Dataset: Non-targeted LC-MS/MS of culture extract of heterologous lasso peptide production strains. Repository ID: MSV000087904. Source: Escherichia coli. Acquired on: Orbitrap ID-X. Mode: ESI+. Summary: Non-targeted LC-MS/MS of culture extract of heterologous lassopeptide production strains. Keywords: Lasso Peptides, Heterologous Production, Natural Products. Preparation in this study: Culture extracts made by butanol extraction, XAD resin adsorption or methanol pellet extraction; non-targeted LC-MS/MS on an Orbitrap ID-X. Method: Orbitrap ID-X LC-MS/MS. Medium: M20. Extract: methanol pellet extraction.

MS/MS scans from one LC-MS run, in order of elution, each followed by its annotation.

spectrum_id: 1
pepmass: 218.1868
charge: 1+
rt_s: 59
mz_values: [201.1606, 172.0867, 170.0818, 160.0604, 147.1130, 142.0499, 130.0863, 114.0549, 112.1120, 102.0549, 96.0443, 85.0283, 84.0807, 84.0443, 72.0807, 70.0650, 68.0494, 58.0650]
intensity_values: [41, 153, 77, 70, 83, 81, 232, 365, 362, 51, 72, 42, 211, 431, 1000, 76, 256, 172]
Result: Ion C10H24N3O2+, likely [M+H]+ of C10H23N3O2; structure open. Estimated probability 0.99.
Annotated peaks: 147.1130 = C6H15N2O2+ | 130.0863 = C6H12NO2+ | 114.0549 = C5H8NO2+ | 112.1120 = C7H14N+ | 102.0549 = C4H8NO2+ | 96.0443 = C5H6NO+ | 85.0283 = C4H5O2+ | 84.0807 = C5H10N+ | 84.0443 = C4H6NO+ | 72.0807 = C4H10N+ | 70.0650 = C4H8N+ | 68.0494 = C4H6N+ | 58.0650 = C3H8N+

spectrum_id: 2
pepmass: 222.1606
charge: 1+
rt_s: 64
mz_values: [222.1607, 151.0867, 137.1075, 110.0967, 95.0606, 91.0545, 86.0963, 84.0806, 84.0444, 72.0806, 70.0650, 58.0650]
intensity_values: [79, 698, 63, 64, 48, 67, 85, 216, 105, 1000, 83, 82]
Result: Ion formula C12H20N3O+; adduct and structure open. Estimated probability 0.97.
Annotated peaks: 222.1607 = C12H20N3O+ (precursor) | 151.0867 = C8H11N2O+ | 137.1075 = C8H13N2+ | 110.0967 = C7H12N+ | 95.0606 = C5H7N2+ | 91.0545 = C7H7+ | 86.0963 = C5H12N+ | 84.0806 = C5H10N+ | 84.0444 = C4H6NO+ | 72.0806 = C4H10N+ | 70.0650 = C4H8N+ | 58.0650 = C3H8N+

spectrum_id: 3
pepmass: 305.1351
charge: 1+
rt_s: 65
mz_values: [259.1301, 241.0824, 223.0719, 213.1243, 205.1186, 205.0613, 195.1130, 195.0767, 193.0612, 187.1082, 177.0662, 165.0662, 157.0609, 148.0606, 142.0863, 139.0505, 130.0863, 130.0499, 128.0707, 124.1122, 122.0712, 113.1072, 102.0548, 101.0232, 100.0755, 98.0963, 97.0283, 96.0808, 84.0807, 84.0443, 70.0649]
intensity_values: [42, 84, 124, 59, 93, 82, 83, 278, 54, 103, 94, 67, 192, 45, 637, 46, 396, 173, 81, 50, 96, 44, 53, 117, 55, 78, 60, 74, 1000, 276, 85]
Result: Ion C12H21N2O7+, likely [M+H]+ of C12H20N2O7; structure open. Estimated probability 1.00.
Annotated peaks: 241.0824 = C10H13N2O5+ | 223.0719 = C10H11N2O4+ | 205.1186 = C8H17N2O4+ | 205.0613 = C10H9N2O3+ | 195.1130 = C10H15N2O2+ | 195.0767 = C9H11N2O3+ | 193.0612 = C9H9N2O3+ | 187.1082 = C8H15N2O3+ | 177.0662 = C9H9N2O2+ | 165.0662 = C8H9N2O2+ | 157.0609 = C6H9N2O3+ | 148.0606 = C5H10NO4+ | 142.0863 = C7H12NO2+ | 139.0505 = C6H7N2O2+ | 130.0863 = C6H12NO2+ | 130.0499 = C5H8NO3+ | 128.0707 = C6H10NO2+ | 124.1122 = C8H14N+ | 113.1072 = C6H13N2+ | 102.0548 = C4H8NO2+ | 101.0232 = C4H5O3+ | 100.0755 = C5H10NO+ | 98.0963 = C6H12N+ | 97.0283 = C5H5O2+ | 96.0808 = C6H10N+ | 84.0807 = C5H10N+ | 84.0443 = C4H6NO+ | 70.0649 = C4H8N+
